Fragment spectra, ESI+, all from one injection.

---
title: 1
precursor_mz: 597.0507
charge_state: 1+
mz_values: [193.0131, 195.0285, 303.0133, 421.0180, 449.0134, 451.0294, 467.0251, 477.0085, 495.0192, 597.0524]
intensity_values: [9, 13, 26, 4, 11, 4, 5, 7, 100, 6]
ion: ["C9H5O5+", "C9H7O5+", null, null, null, null, null, null, null, "C27H17O16+ (precursor)"]
C27H17O16+; most likely C27H16O16 as [M+H]+. No structure assigned. Retention 5.2 min.

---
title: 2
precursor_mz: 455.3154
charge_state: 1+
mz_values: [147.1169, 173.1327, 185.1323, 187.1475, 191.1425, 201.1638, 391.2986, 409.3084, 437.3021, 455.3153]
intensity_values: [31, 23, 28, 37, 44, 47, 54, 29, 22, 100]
ion: ["C11H15+", "C13H17+", "C14H17+", "C14H19+", "C13H19O+", "C15H21+", "C28H39O+ (CH2O2 + H2O lost)", null, null, "C29H43O4+ (precursor)"]
The ion is C29H43O4+. Retention 5.2 min.

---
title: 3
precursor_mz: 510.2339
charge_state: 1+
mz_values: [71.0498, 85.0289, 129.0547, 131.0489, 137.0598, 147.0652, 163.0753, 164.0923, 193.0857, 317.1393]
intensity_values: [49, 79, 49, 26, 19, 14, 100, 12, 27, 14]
ion: ["C4H7O+", "C4H5O2+", "C6H9O3+", "C9H7O+", "C8H9O2+", "C6H11O4+", "C10H11O2+", "C6H14NO4+", "C11H13O3+", "C18H21O5+"]
C25H36NO10+; most likely C25H32O10 as [M+NH4]+. No structure assigned. Retention 5.3 min.
Ranked candidates for C25H32O10 [M+NH4]+: 16% Massonianoside B, COc1cc(C2Oc3c(O)cc(CCCO)cc3C2CO)ccc1OC1OC(C)C(O)C(O)C1O; 5% COc1cc(C2Oc3cc(CCCO)ccc3OC2COC2OC(C)C(O)C(O)C2O)ccc1O; 79% none of these

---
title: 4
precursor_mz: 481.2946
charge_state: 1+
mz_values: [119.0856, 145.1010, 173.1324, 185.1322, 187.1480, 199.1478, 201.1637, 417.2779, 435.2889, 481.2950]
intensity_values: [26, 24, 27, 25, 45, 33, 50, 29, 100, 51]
ion: ["C9H11+", "C11H13+", "C13H17+", "C14H17+", "C14H19+", "C15H19+", "C15H21+", "C29H37O2+ (CH2O2 + H2O lost)", "C29H39O3+ (CH2O2 lost)", "C30H41O5+ (precursor)"]
The ion is C30H41O5+. Retention 5.0 min.

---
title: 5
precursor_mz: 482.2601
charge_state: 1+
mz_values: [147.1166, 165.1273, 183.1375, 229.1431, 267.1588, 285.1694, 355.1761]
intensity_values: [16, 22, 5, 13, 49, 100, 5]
ion: ["C11H15+", "C11H17O+", "C11H19O2+", "C12H21O4+", null, "C15H25O5+", "C18H27O7+"]
C21H40NO11+; most likely C21H36O11 as [M+NH4]+. No structure assigned. Retention 5.3 min.

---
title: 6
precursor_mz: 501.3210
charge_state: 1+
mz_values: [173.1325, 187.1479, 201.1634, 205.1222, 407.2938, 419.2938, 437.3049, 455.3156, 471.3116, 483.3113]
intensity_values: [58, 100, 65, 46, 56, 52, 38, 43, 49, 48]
ion: ["C13H17+", "C14H19+", "C15H21+", "C13H17O2+", "C28H39O2+ (C2H6O4 lost)", "C29H39O2+ (CH6O4 lost)", "C29H41O3+ (CH2O2 + H2O lost)", "C29H43O4+ (CH2O2 lost)", "C29H43O5+ (CH2O lost)", "C30H43O5+ (H2O lost)"]
The ion is C30H45O6+. Class: Prenol lipids. Retention 5.0 min.

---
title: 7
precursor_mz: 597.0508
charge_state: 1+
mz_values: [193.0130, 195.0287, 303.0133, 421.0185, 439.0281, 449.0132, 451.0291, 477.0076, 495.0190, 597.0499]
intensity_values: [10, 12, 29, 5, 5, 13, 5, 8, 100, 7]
ion: ["C9H5O5+", "C9H7O5+", null, null, null, null, null, null, null, "C27H17O16+ (precursor)"]
C27H17O16+; most likely C27H16O16 as [M+H]+. No structure assigned. Class: Tannins. Retention 5.2 min.

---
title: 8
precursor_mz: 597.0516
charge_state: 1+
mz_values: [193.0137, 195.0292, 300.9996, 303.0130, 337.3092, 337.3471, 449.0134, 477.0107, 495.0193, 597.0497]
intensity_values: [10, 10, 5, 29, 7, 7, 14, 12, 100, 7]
ion: ["C9H5O5+", "C9H7O5+", null, null, null, null, null, null, null, "C27H17O16+ (precursor)"]
C27H17O16+; most likely C27H16O16 as [M+H]+. No structure assigned. Retention 5.3 min.

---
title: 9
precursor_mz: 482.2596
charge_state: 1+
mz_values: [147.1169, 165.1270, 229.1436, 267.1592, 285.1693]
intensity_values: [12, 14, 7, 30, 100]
ion: ["C11H15+", "C11H17O+", "C12H21O4+", null, "C15H25O5+"]
C21H40NO11+; most likely C21H36O11 as [M+NH4]+. No structure assigned. Retention 5.2 min.

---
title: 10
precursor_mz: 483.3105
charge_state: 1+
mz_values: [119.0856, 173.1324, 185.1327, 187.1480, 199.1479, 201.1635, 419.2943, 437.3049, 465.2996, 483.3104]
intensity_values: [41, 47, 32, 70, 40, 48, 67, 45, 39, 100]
ion: ["C9H11+", "C13H17+", "C14H17+", "C14H19+", "C15H19+", "C15H21+", "C29H39O2+ (CH2O2 + H2O lost)", "C29H41O3+ (CH2O2 lost)", "C30H41O4+ (H2O lost)", "C30H43O5+ (precursor)"]
The ion is C30H43O5+. Retention 5.0 min.

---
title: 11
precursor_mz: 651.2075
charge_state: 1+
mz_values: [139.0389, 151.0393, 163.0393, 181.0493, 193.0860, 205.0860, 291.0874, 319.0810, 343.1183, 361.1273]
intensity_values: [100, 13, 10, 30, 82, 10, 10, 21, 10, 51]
ion: ["C7H7O3+", "C8H7O3+", "C9H7O3+", "C9H9O4+", "C11H13O3+", "C12H13O3+", "C15H15O6+", "C16H15O7+", "C19H19O6+", "C19H21O7+"]
C34H35O13+; most likely C34H34O13 as [M+H]+. No structure assigned. Retention 5.3 min.

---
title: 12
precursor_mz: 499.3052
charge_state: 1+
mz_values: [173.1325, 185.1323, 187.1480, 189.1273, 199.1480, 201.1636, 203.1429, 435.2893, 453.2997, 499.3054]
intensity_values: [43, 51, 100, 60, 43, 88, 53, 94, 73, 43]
ion: ["C13H17+", "C14H17+", "C14H19+", "C13H17O+", "C15H19+", "C15H21+", "C14H19O+", "C29H39O3+ (CH2O2 + H2O lost)", "C29H41O4+ (CH2O2 lost)", "C30H43O6+ (precursor)"]
The ion is C30H43O6+. Class: Prenol lipids. Retention 5.0 min.

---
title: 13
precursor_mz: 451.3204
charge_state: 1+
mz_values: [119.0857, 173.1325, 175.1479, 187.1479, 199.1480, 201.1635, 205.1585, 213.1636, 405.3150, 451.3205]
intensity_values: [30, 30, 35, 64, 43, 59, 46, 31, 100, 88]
ion: ["C9H11+", "C13H17+", "C13H19+", "C14H19+", "C15H19+", "C15H21+", "C14H21O+", "C16H21+", "C29H41O+ (CH2O2 lost)", "C30H43O3+ (precursor)"]
The ion is C30H43O3+. Class: Prenol lipids. Retention 5.1 min.

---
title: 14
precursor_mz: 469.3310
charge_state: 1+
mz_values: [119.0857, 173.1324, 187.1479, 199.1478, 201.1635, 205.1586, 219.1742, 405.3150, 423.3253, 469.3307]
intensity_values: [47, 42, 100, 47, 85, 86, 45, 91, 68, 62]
ion: ["C9H11+", "C13H17+", "C14H19+", "C15H19+", "C15H21+", "C14H21O+", "C15H23O+", "C29H41O+ (CH2O2 + H2O lost)", null, "C30H45O4+ (precursor)"]
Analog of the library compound (C=C(C)C1CCC2(C(=O)O)CCC3(C)C(CCC4C5(C)CCC(=O)C(C)(C)C5C(O)CC43C)C12); mass difference -2.0157, -H2. That gives C30H44O4 ([M+H]+). Probably two fewer hydrogens (one more ring or double bond); the site is not known. The link is tentative. Retention 5.1 min.

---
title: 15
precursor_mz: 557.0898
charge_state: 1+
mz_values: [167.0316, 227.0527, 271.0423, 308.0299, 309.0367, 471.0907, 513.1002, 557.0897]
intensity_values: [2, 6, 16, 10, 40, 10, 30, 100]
ion: ["C6H8NaO4+", "C8H12NaO6+", "C9H12NaO8+", "C15H9NaO6+•", "C15H10NaO6+", "C21H20NaO11+ (C3H2O3 lost)", "C23H22NaO12+ (CO2 lost)", "C24H22NaO14+ (precursor)"]
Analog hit: Quercetin 3-O-malonylglucoside | O=C(O)CC(=O)OCC1OC(Oc2c(-c3ccc(O)c(O)c3)oc3cc(O)cc(O)c3c2=O)C(O)C(O)C1O | [M+Na]+ | delta -15.9949 | -O. Likely C24H22O14, observed as [M+Na]+. The scaffold is a hypothesis. Retention 5.0 min.

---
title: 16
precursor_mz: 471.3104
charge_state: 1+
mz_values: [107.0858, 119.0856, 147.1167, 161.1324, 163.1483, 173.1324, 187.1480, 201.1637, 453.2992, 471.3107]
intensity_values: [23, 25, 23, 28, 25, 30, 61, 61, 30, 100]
ion: ["C8H11+", "C9H11+", "C11H15+", "C12H17+", "C12H19+", "C13H17+", "C14H19+", "C15H21+", "C29H41O4+ (H2O lost)", "C29H43O5+ (precursor)"]
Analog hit: Arjungenin | CC1(C)CCC2(C(=O)O)CCC3(C)C(=CCC4C5(C)CC(O)C(O)C(C)(CO)C5CCC43C)C2C1O | [M+H-H2O]+ | delta -16.0313 | -CH4. Ion formula C29H43O5+. The link is tentative. Retention 5.0 min.

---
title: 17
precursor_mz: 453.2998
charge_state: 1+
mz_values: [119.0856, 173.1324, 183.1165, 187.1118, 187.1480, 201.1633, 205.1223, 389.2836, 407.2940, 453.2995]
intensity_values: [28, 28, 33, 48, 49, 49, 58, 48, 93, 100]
ion: ["C9H11+", "C13H17+", "C14H15+", "C13H15O+", "C14H19+", "C15H21+", "C13H17O2+", "C28H37O+ (CH2O2 + H2O lost)", "C28H39O2+ (CH2O2 lost)", "C29H41O4+ (precursor)"]
The ion is C29H41O4+. Retention 5.0 min.

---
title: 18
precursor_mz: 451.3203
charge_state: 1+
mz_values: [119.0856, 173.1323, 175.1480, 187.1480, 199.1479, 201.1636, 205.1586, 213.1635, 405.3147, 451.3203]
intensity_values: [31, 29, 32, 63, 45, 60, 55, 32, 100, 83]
ion: ["C9H11+", "C13H17+", "C13H19+", "C14H19+", "C15H19+", "C15H21+", "C14H21O+", "C16H21+", "C29H41O+ (CH2O2 lost)", "C30H43O3+ (precursor)"]
The ion is C30H43O3+. Class: Prenol lipids. Retention 5.1 min.

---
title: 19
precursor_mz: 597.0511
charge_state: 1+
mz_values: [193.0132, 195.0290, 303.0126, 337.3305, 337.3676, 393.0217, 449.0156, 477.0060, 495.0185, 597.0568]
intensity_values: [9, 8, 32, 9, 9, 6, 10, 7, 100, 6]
ion: ["C9H5O5+", "C9H7O5+", null, null, null, null, null, null, null, "C27H17O16+ (precursor)"]
C27H17O16+; most likely C27H16O16 as [M+H]+. No structure assigned. Class: Tannins. Retention 5.2 min.

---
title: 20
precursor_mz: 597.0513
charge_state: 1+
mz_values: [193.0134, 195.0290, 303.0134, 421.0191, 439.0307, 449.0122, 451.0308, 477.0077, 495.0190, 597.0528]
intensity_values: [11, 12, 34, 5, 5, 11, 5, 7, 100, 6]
ion: ["C9H5O5+", "C9H7O5+", null, null, "C21H11O11+", null, null, null, null, "C27H17O16+ (precursor)"]
The ion is C27H17O16+. Class: Tannins. Retention 5.2 min.

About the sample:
Organism or sample type: Quercus suber
Acquired on: Orbitrap Fusion
Setting: botanical garden, adult live plants
Material: leaf
Study: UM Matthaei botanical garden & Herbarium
